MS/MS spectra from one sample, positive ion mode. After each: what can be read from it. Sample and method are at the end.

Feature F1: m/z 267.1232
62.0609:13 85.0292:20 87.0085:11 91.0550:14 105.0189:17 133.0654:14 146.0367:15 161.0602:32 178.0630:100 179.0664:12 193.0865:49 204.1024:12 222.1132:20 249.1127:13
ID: The ion is C14H19O5+. Confidence 1.00. Elutes at 7.0 min.
Peak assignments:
- m/z 85.0292 C4H5O2+
- m/z 87.0085 C3H3O3+
- m/z 91.0550 C7H7+
- m/z 105.0189 C3H5O4+
- m/z 133.0654 C9H9O+
- m/z 146.0367 C9H6O2+•
- m/z 161.0602 C10H9O2+
- m/z 178.0630 C10H10O3+•
- m/z 193.0865 C11H13O3+
- m/z 249.1127 C14H17O4+

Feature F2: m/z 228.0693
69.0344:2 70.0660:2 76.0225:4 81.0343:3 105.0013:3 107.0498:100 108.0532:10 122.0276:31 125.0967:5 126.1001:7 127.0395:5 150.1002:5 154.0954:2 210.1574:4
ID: C10H14NO3S+; most likely C10H13NO3S as [M+H]+. No structure assigned. Confidence 0.97. Elutes at 7.1 min.
Ranked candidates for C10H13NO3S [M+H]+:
- 2-[(2-hydroxyphenyl)methylamino]-3-sulfanylpropanoic acid, O=C(O)C(CS)NCc1ccccc1O 0.11
- other 0.89
Peak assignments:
- m/z 107.0498 C7H7O+
- m/z 122.0276 C3H8NO2S+
- m/z 125.0967 C8H13O+
- m/z 127.0395 C6H7O3+

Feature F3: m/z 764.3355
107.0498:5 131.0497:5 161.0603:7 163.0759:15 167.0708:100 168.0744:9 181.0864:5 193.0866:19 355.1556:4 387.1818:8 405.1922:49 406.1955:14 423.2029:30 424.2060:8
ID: C34H54NO18+; most likely C34H50O18 as [M+NH4]+. No structure assigned. Likely class: Lignan glycosides. Confidence 0.99. Elutes at 7.2 min.
Peak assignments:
- m/z 107.0498 C7H7O+
- m/z 131.0497 C9H7O+
- m/z 161.0603 C10H9O2+
- m/z 163.0759 C10H11O2+
- m/z 167.0708 C9H11O3+
- m/z 181.0864 C10H13O3+
- m/z 193.0866 C11H13O3+
- m/z 387.1818 C22H27O6+
- m/z 405.1922 C22H29O7+
- m/z 423.2029 C22H31O8+

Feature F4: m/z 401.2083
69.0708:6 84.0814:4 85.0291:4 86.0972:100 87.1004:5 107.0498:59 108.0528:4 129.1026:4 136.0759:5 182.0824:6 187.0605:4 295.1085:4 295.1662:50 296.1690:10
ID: C22H29N2O5+; most likely C22H28N2O5 as [M+H]+. No structure assigned. Confidence 0.94. Elutes at 7.2 min.
Peak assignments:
- m/z 69.0708 C5H9+
- m/z 85.0291 C4H5O2+
- m/z 86.0972 C5H12N+
- m/z 107.0498 C7H7O+
- m/z 136.0759 C8H10NO+
- m/z 182.0824 C9H12NO3+
- m/z 295.1662 C15H23N2O4+

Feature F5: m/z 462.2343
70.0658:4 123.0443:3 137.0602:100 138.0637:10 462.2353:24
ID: Formula only (level 4): C21H32O10, [M+NH4]+. Elutes at 7.3 min.
Peak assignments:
- m/z 137.0602 C8H9O2+
- m/z 462.2353 precursor

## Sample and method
Organism: Cyrtopodium glutiniferum
Instrument: Q Exactive Plus
Preparation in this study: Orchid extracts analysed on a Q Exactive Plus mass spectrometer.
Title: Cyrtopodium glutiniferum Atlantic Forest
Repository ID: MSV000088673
